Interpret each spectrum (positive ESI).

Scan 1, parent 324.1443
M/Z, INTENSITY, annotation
69.0698, 39, 
192.0653, 361, C10H10NO3+
210.0759, 190, C10H12NO4+
246.1124, 34, 
260.1279, 88, C15H18NO3+ (CH2O2 + H2O lost)
278.1385, 110, C15H20NO4+ (CH2O2 lost)
278.1747, 34, 
288.1226, 428, C16H18NO4+ (2 H2O lost)
288.1953, 52, 
292.1545, 34, 
306.1332, 1000, C16H20NO5+ (H2O lost)
306.1687, 50, 
306.1891, 46, 
306.2057, 110, 
324.1445, 175, C16H22NO6+ precursor
Assignment: Ion formula C16H22NO6+; adduct and structure open. Elutes at 249 s.

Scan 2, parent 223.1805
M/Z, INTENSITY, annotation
67.0539, 11, C5H7+
72.0805, 56, C4H10N+
93.0697, 14, C7H9+
95.0488, 12, C6H7O+
95.0852, 12, C7H11+
107.0852, 17, C8H11+
109.0646, 14, C7H9O+
109.1009, 14, C8H13+
119.0852, 10, C9H11+
121.1009, 14, C9H13+
123.0801, 15, C8H11O+
135.0802, 16, C9H11O+ (C4H12N2 lost)
152.0942, 157, C8H12N2O+•
155.9744, 12, 
163.0750, 12, 
163.1115, 16, C11H15O+ (C2H8N2 lost)
180.1016, 11, 
181.1219, 11, 
191.1257, 20, 
205.1221, 14, 
205.1693, 10, C13H21N2+ (H2O lost)
223.1802, 1000, C13H23N2O+ precursor
Assignment: C13H23N2O+; most likely C13H22N2O as [M+H]+. No structure assigned. Elutes at 250 s.

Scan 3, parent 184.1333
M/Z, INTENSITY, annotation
55.0541, 460, C4H7+
58.0286, 329, C2H4NO+
67.0540, 127, C5H7+
70.0648, 162, C4H8N+
79.0539, 198, C6H7+
81.0696, 204, C6H9+
82.0648, 149, C5H8N+
83.0852, 244, C6H11+
93.0696, 109, C7H9+ (C3H9NO2 lost)
95.0852, 110, C7H11+ (C3H7NO2 lost)
97.1009, 130, C7H13+ (C3H5NO2 lost)
107.0853, 172, C8H11+ (C2H7NO2 lost)
110.0598, 357, C6H8NO+ (C4H10O lost)
113.9634, 207, 
117.9794, 187, 
124.0754, 320, C7H10NO+ (C3H8O lost)
124.1119, 145, C8H14N+ (C2H4O2 lost)
125.0959, 121, C8H13O+ (C2H5NO lost)
142.0497, 169, 
152.0705, 121, 
166.1226, 182, C10H16NO+ (H2O lost)
184.1330, 1000, C10H18NO2+ precursor
Assignment: Ion formula C10H18NO2+; adduct and structure open. Elutes at 250 s.

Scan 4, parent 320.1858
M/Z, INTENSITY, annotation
95.0852, 17, C7H11+
109.1007, 25, C8H13+
120.0801, 115, C8H10N+
122.0959, 20, C8H12N+
136.0754, 18, C8H10NO+
162.0912, 20, C10H12NO+
164.0699, 39, C9H10NO2+
166.0856, 74, C9H12NO2+
205.1696, 16, 
214.1436, 20, C11H20NO3+
218.1168, 16, C13H16NO2+
244.1687, 18, C16H22NO+ (C2H4O3 lost)
255.8789, 16, 
274.1794, 39, C17H24NO2+ (CH2O2 lost)
284.1631, 30, C18H22NO2+ (2 H2O lost)
288.1583, 48, C17H22NO3+ (CH4O lost)
289.1533, 59, 
292.1900, 21, C17H26NO3+ (CO lost)
302.1370, 19, 
302.1736, 252, C18H24NO3+ (H2O lost)
302.2101, 130, 
320.1842, 1000, C18H26NO4+ precursor
Assignment: Ion formula C18H26NO4+; adduct and structure open. Elutes at 251 s.

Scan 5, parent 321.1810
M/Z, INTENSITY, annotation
216.1257, 30, 
229.1335, 115, C14H17N2O+ (C3H8O3 lost)
289.1545, 1000, C16H21N2O3+ (CH4O lost)
321.1809, 422, C17H25N2O4+ precursor
Assignment: Best ion formula, uncertain: C17H25N2O4+. Elutes at 252 s.

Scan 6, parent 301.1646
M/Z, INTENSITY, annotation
67.0540, 140, C5H7+
69.0697, 148, C5H9+
79.0540, 199, C6H7+
81.0696, 196, C6H9+
93.0697, 307, C7H9+
95.0489, 108, C6H7O+
95.0852, 134, C7H11+
107.0489, 107, C7H7O+
107.0852, 153, C8H11+
119.0854, 130, C9H11+
121.1010, 1000, C9H13+
135.1167, 450, C10H15+
139.1115, 364, C9H15O+
145.1010, 314, C11H13+
163.1116, 564, C11H15O+
173.0959, 164, C12H13O+
181.1221, 269, C11H17O2+
185.1169, 189, C10H17O3+
191.1065, 155, C12H15O2+
227.1276, 304, C12H19O4+ (C3H6O2 lost)
245.1382, 791, C12H21O5+ (C3H4O lost)
301.1633, 503, C15H25O6+ precursor
Assignment: Ion formula C15H25O6+; adduct and structure open. Elutes at 252 s.

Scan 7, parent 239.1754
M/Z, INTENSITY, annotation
70.0648, 45, C4H8N+
85.0757, 75, C4H9N2+
89.0594, 36, 
93.0695, 46, C7H9+
95.0488, 63, C6H7O+
95.0851, 46, C7H11+
105.0696, 43, C8H9+
109.0644, 39, C7H9O+
109.1010, 38, C8H13+
119.0852, 40, C9H11+
123.0801, 41, C8H11O+
133.1008, 43, C10H13+
161.0957, 60, C11H13O+ (C2H10N2O lost)
165.1384, 147, C10H17N2+ (C3H6O2 lost)
175.1114, 55, C12H15O+ (CH8N2O lost)
179.1061, 47, C11H15O2+ (C2H8N2 lost)
179.1540, 72, C11H19N2+ (C2H4O2 lost)
203.1065, 37, 
207.1488, 282, C12H19N2O+ (CH4O lost)
221.1169, 57, 
221.1645, 104, C13H21N2O+ (H2O lost)
239.1751, 1000, C13H23N2O2+ precursor
Assignment: Ion formula C13H23N2O2+; adduct and structure open. Elutes at 253 s.

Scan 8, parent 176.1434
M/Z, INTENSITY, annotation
55.9342, 12, 
79.0539, 8, 
84.0441, 12, 
106.0650, 14, C7H8N+ (C5H10 lost)
107.0727, 251, C7H9N+•
108.0806, 10, C7H10N+ (C5H8 lost)
114.9712, 12, 
120.0806, 122, C8H10N+ (C4H8 lost)
121.0884, 20, 
124.0755, 67, 
132.0806, 30, C9H10N+ (C3H8 lost)
133.0884, 41, 
134.0963, 40, C9H12N+ (C3H6 lost)
146.0962, 15, C10H12N+ (C2H6 lost)
147.1041, 24, 
148.0755, 47, 
148.1121, 9, 
161.0833, 8, 
176.1432, 1000, C12H18N+ precursor
Assignment: Ion formula C12H18N+; adduct and structure open. Elutes at 254 s.

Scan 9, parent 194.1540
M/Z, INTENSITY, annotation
58.0650, 57, C3H8N+
106.0649, 31, 
107.0489, 44, C7H7O+ (C5H13N lost)
107.0727, 262, C7H9N+•
120.0805, 103, C8H10N+ (C4H10O lost)
124.0755, 80, C7H10NO+ (C5H10 lost)
134.0962, 48, C9H12N+ (C3H8O lost)
135.0438, 284, 
142.9779, 40, 
166.1225, 124, C10H16NO+ (C2H4 lost)
176.1432, 1000, C12H18N+ (H2O lost)
194.1537, 125, C12H20NO+ precursor
Assignment: C12H20NO+; most likely C12H19NO as [M+H]+. No structure assigned. Likely class: Pyridines and derivatives. Elutes at 254 s.

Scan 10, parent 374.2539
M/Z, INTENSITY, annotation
114.0548, 46, C5H8NO2+
130.0862, 39, 
156.1019, 50, C8H14NO2+
166.1226, 97, C10H16NO+
184.1331, 428, C10H18NO2+
198.1488, 72, C11H20NO2+
206.1539, 50, 
210.1489, 51, C12H20NO2+
216.1594, 1000, C11H22NO3+
225.1485, 42, C13H21O3+
234.1488, 93, 
240.1594, 91, C13H22NO3+
242.1749, 135, C13H24NO3+
252.1593, 49, 
258.1700, 66, C13H24NO4+
266.1751, 81, 
284.1857, 233, C15H26NO4+ (C4H10O2 lost)
288.1956, 41, C18H26NO2+ (CH10O4 lost)
302.1963, 180, C15H28NO5+ (C4H8O lost)
338.2326, 55, C19H32NO4+ (2 H2O lost)
356.2433, 97, C19H34NO5+ (H2O lost)
374.2538, 683, C19H36NO6+ precursor
Assignment: C19H36NO6+; most likely C19H35NO6 as [M+H]+. No structure assigned. Elutes at 255 s.

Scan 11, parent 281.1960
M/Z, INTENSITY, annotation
59.0489, 1000, C3H7O+
70.0647, 77, 
95.0489, 66, C6H7O+
99.0435, 117, C5H7O2+
103.0749, 279, C5H11O2+
109.0644, 77, C7H9O+
123.0799, 88, C8H11O+
147.1011, 156, C7H15O3+
149.0956, 63, C10H13O+
165.0908, 64, C10H13O2+
197.1277, 174, 
199.0634, 89, 
203.1057, 81, 
217.0739, 228, 
221.1164, 66, 
221.1642, 80, 
235.0842, 69, 
235.1799, 212, 
249.1590, 159, 
257.8754, 72, 
263.1269, 93, 
263.1747, 281, 
Assignment: C13H29O6+; most likely C13H28O6 as [M+H]+. No structure assigned. Likely class: Organooxygen compounds. Elutes at 255 s.

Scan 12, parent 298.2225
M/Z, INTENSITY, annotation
59.0490, 1000, C3H7O+
67.0539, 53, C5H7+
95.0489, 57, C6H7O+
103.0751, 378, C5H11O2+
107.0852, 99, C8H11+
119.0854, 50, C9H11+
123.0800, 100, C8H11O+
140.0698, 61, 
147.1013, 501, C7H15O3+
178.0858, 55, 
215.0210, 61, 
220.1335, 59, 
222.1481, 80, 
242.1174, 65, 
254.1751, 161, 
263.1275, 84, 
280.1166, 69, 
280.1326, 50, 
280.1546, 81, 
280.1904, 53, 
281.1957, 110, C13H29O6+ (NH3 lost)
298.2195, 137, C13H32NO6+ precursor
Assignment: C13H32NO6+; most likely C13H28O6 as [M+NH4]+. No structure assigned. Likely class: Organooxygen compounds. Elutes at 255 s.

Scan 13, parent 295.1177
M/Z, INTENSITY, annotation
69.0333, 77, C4H5O+
99.0438, 101, C5H7O2+
109.0646, 71, C7H9O+
121.0648, 83, C8H9O+
125.0597, 69, C7H9O2+
147.1166, 84, C11H15+
161.0957, 68, C11H13O+
175.1115, 73, C12H15O+
177.0545, 137, C10H9O3+
189.0907, 312, C12H13O2+
213.0906, 72, C14H13O2+ (CH6O4 lost)
215.1063, 73, C14H15O2+ (CH4O4 lost)
231.1013, 219, C14H15O3+ (CH2O2 + H2O lost)
233.1170, 172, C14H17O3+ (CH2O3 lost)
235.1326, 70, 
249.1120, 1000, C14H17O4+ (CH2O2 lost)
259.0965, 313, C15H15O4+ (2 H2O lost)
277.1069, 943, C15H17O5+ (H2O lost)
277.1567, 79, 
277.1913, 167, 
278.1754, 88, 
295.1170, 748, C15H19O6+ precursor
Assignment: C15H19O6+; most likely C15H18O6 as [M+H]+. No structure assigned. Elutes at 256 s.

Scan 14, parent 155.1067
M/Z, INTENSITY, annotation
55.0541, 51, C4H7+
67.0540, 154, C5H7+ (C4H8O2 lost)
69.0697, 49, C5H9+ (C4H6O2 lost)
71.0489, 62, C4H7O+ (C5H8O lost)
72.9369, 60, 
79.0540, 40, 
90.9475, 65, 
95.0853, 327, C7H11+ (C2H4O2 lost)
97.0646, 1000, C6H9O+ (C3H6O lost)
113.0959, 502, C7H13O+ (C2H2O lost)
113.9635, 55, 
131.9742, 41, 
155.1066, 53, C9H15O2+ precursor
Assignment: Ion formula C9H15O2+; adduct and structure open. Elutes at 257 s.

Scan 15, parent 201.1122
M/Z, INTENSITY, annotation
69.0696, 82, C5H9+
71.0489, 102, C4H7O+
73.0645, 48, C4H9O+
86.0598, 45, 
95.0853, 241, C7H11+
97.0646, 1000, C6H9O+
113.0959, 378, C7H13O+ (C3H4O3 lost)
115.0751, 344, C6H11O2+ (C4H6O2 lost)
137.0960, 39, 
143.0702, 80, C7H11O3+ (C3H6O lost)
155.1066, 470, C9H15O2+ (CH2O2 lost)
Assignment: C10H17O4+; most likely C10H16O4 as [M+H]+. No structure assigned. Elutes at 257 s.

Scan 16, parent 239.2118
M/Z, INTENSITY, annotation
122.0836, 48, 
165.1385, 1000, C10H17N2+ (C4H10O lost)
221.2010, 912, C14H25N2+ (H2O lost)
239.2116, 304, C14H27N2O+ precursor
Assignment: C14H27N2O+; most likely C14H26N2O as [M+H]+. No structure assigned. Elutes at 258 s.

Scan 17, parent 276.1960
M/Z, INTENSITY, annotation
71.0489, 26, 
99.0437, 219, C5H7O2+
107.0853, 72, C8H11+
108.0807, 23, 
120.0805, 40, C8H10N+
125.0959, 148, C8H13O+
138.0547, 25, 
139.1115, 24, 
143.1064, 38, C8H15O2+
146.0962, 32, C10H12N+
180.8877, 37, 
184.1330, 62, C10H18NO2+ (C7H8 lost)
200.1431, 40, C14H18N+ (C3H8O2 lost)
208.8828, 85, 
216.1746, 50, C15H22N+ (C2H4O2 lost)
226.8933, 63, 
230.1902, 63, C16H24N+ (CH2O2 lost)
240.1743, 39, C17H22N+ (2 H2O lost)
252.8728, 48, 
258.1489, 44, 
258.1851, 725, C17H24NO+ (H2O lost)
276.1957, 1000, C17H26NO2+ precursor
Assignment: C17H26NO2+; most likely C17H25NO2 as [M+H]+. No structure assigned. Elutes at 259 s.

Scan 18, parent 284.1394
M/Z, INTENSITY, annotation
90.0548, 59, C3H8NO2+
92.0493, 40, 
94.0649, 40, C6H8N+
145.0759, 210, C9H9N2+
191.0814, 74, C10H11N2O2+ (C6H7N lost)
195.0916, 1000, C13H11N2+ (C3H7NO2 lost)
238.1337, 33, 
284.1393, 995, C16H18N3O2+ precursor
Assignment: C16H18N3O2+; most likely C16H17N3O2 as [M+H]+. No structure assigned. Likely class: Carboxylic acids and derivatives. Elutes at 260 s.
Ranked candidates for C16H17N3O2 [M+H]+: CC(N=C(Nc1ccccc1)Nc1ccccc1)C(=O)O (in silico): 20%; something else: 80%

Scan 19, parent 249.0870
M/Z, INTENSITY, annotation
67.0540, 34, 
81.0696, 40, C6H9+
93.0697, 41, C7H9+
105.0697, 53, C8H9+
107.0854, 46, C8H11+
109.0647, 39, 
119.0853, 45, C9H11+
133.1011, 58, C10H13+
135.0804, 33, 
145.1013, 45, C11H13+
147.0915, 397, C9H11N2+
157.1010, 32, 
161.0960, 61, C11H13O+ (CN2O3 lost)
171.1168, 52, 
175.0865, 1000, C10H11N2O+ (C2H2O3 lost)
189.1273, 66, 
203.0815, 148, C11H11N2O2+ (CH2O2 lost)
203.1069, 40, 
205.1699, 86, 
231.0763, 58, C12H11N2O3+ (H2O lost)
231.1379, 48, 
249.0873, 315, C12H13N2O4+ precursor
Assignment: C12H13N2O4+; most likely C12H12N2O4 as [M+H]+. No structure assigned. Elutes at 260 s.

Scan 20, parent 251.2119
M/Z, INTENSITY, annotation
59.0490, 209, C3H7O+
81.0697, 54, C6H9+
93.0697, 44, C7H9+
95.0854, 43, C7H11+
107.0854, 50, C8H11+
109.1010, 33, 
121.1009, 45, C9H13+
138.0912, 46, C8H12NO+
152.1069, 97, C9H14NO+ (C6H13N lost)
166.1224, 78, C10H16NO+ (C5H11N lost)
177.1145, 48, 
178.1225, 36, 
191.1302, 64, 
204.1745, 201, C14H22N+ (CH5NO lost)
205.1584, 31, 
206.1536, 46, C13H20NO+ (C2H7N lost)
206.1901, 154, C14H24N+ (CH3NO lost)
208.1694, 143, C13H22NO+ (C2H5N lost)
222.1850, 646, C14H24NO+ (CH3N lost)
233.1645, 131, 
234.1849, 1000, C15H24NO+ (NH3 lost)
251.2115, 554, C15H27N2O+ precursor
Assignment: Ion formula C15H27N2O+; adduct and structure open. Elutes at 261 s.

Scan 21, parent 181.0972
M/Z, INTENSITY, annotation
57.0697, 69, C4H9+
57.9347, 105, 
79.0540, 73, C6H7+
84.0441, 487, C4H6NO+ (C5H7NO lost)
84.0805, 269, C5H10N+ (C4H3NO2 lost)
93.0696, 125, C7H9+ (C2H4N2O2 lost)
95.0489, 97, C6H7O+ (C3H6N2O lost)
97.0757, 343, C5H9N2+ (C4H4O2 lost)
98.0961, 150, C6H12N+ (C3HNO2 lost)
107.0853, 79, C8H11+ (CH2N2O2 lost)
108.0805, 230, C7H10N+ (C2H3NO2 lost)
111.0913, 79, C6H11N2+ (C3H2O2 lost)
111.9680, 103, 
116.9716, 460, 
121.0645, 99, C8H9O+ (CH4N2O lost)
121.1009, 110, 
124.0993, 461, 
135.0803, 142, 
136.0755, 407, C8H10NO+ (CH3NO lost)
164.0704, 1000, C9H10NO2+ (NH3 lost)
166.1463, 92, 
181.0968, 110, C9H13N2O2+ precursor
Assignment: Ion formula C9H13N2O2+; adduct and structure open. Elutes at 261 s.

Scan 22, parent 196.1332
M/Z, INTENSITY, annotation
51.9399, 52, 
81.0696, 323, C6H9+
84.0441, 95, C4H6NO+
94.0649, 43, C6H8N+
98.0598, 154, C5H8NO+ (C6H10O lost)
99.0801, 70, C6H11O+ (C5H7NO lost)
107.0854, 45, C8H11+ (C3H7NO2 lost)
108.0806, 45, C7H10N+ (C4H8O2 lost)
109.1010, 43, C8H13+ (C3H5NO2 lost)
113.9635, 77, 
122.0598, 336, C7H8NO+ (C4H10O lost)
126.9719, 83, 
131.9740, 52, 
133.1010, 78, C10H13+ (CH5NO2 lost)
136.0756, 65, C8H10NO+ (C3H8O lost)
144.9824, 38, 
149.9613, 91, 
150.0912, 64, C9H12NO+ (C2H6O lost)
150.1276, 179, C10H16N+ (CH2O2 lost)
178.0861, 64, 
178.1225, 749, C11H16NO+ (H2O lost)
196.1331, 1000, C11H18NO2+ precursor
Assignment: Ion formula C11H18NO2+; adduct and structure open. Elutes at 262 s.

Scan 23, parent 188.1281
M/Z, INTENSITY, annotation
55.0178, 74, C3H3O+
55.0542, 379, C4H7+
67.0541, 40, 
69.0697, 291, C5H9+
79.0541, 37, 
83.0853, 1000, C6H11+
86.0962, 73, C5H12N+
93.0697, 118, C7H9+ (C2H9NO3 lost)
95.0853, 71, C7H11+ (C2H7NO3 lost)
110.0963, 90, C7H12N+ (C2H6O3 lost)
111.0803, 580, C7H11O+ (C2H7NO2 lost)
121.0647, 70, C8H9O+ (CH9NO2 lost)
128.1069, 303, C7H14NO+ (C2H4O2 lost)
129.0910, 40, C7H13O2+ (C2H5NO lost)
138.0913, 71, C8H12NO+ (CH6O2 lost)
139.0753, 604, C8H11O2+ (CH7NO lost)
143.1066, 45, C8H15O2+ (CH3NO lost)
156.1019, 511, C8H14NO2+ (CH4O lost)
157.0859, 152, C8H13O3+ (CH5N lost)
174.1124, 278, C8H16NO3+ (CH2 lost)
Assignment: Ion formula C9H18NO3+; adduct and structure open. Elutes at 264 s.

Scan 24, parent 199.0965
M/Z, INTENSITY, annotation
55.0177, 118, C3H3O+
55.0541, 41, C4H7+
74.0961, 50, 
79.0539, 46, C6H7+
83.0852, 61, C6H11+
91.0541, 31, 
93.0697, 108, C7H9+
95.0489, 68, C6H7O+
97.0646, 34, 
111.0439, 99, C6H7O2+ (C4H8O2 lost)
111.0803, 136, C7H11O+ (C3H4O3 lost)
114.9713, 33, 
115.0388, 52, C5H7O3+ (C5H8O lost)
121.0646, 96, C8H9O+ (C2H6O3 lost)
135.0804, 50, C9H11O+ (CH2O2 + H2O lost)
139.0752, 1000, C8H11O2+ (C2H4O2 lost)
149.0595, 35, 
167.0702, 447, C9H11O3+ (CH4O lost)
181.0859, 37, 
199.0965, 33, C10H15O4+ precursor
Assignment: C10H15O4+; most likely C10H14O4 as [M+H]+. No structure assigned. Elutes at 264 s.

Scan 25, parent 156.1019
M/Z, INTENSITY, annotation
55.0177, 254, C3H3O+
55.0541, 827, C4H7+
67.0540, 204, C5H7+ (C3H7NO2 lost)
69.0696, 782, C5H9+ (C3H5NO2 lost)
79.0540, 130, C6H7+ (C2H7NO2 lost)
83.0852, 1000, C6H11+ (C2H3NO2 lost)
85.1009, 87, C6H13+ (C2HNO2 lost)
86.0598, 97, C4H8NO+ (C4H6O lost)
86.0961, 298, C5H12N+ (C3H2O2 lost)
91.0540, 113, C7H7+ (CH7NO2 lost)
93.0697, 405, C7H9+ (CH5NO2 lost)
95.0489, 85, C6H7O+ (C2H7NO lost)
95.0853, 340, C7H11+ (CH3NO2 lost)
97.0645, 94, C6H9O+ (C2H5NO lost)
110.0963, 439, C7H12N+ (CH2O2 lost)
111.0803, 663, C7H11O+ (CH3NO lost)
114.0547, 154, C5H8NO2+ (C3H6 lost)
121.0646, 140, C8H9O+ (H2O + NH3 lost)
128.1069, 262, C7H14NO+ (CO lost)
138.0912, 252, C8H12NO+ (H2O lost)
139.0752, 360, C8H11O2+ (NH3 lost)
156.1019, 411, C8H14NO2+ precursor
Assignment: Ion formula C8H14NO2+; adduct and structure open. May be an in-source fragment of scan 23. Elutes at 264 s.

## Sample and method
Instrument: Orbitrap Fusion Lumos
Study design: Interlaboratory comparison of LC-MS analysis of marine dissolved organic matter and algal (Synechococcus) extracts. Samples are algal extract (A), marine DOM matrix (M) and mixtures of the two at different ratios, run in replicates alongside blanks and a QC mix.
Material: algal extract
Method: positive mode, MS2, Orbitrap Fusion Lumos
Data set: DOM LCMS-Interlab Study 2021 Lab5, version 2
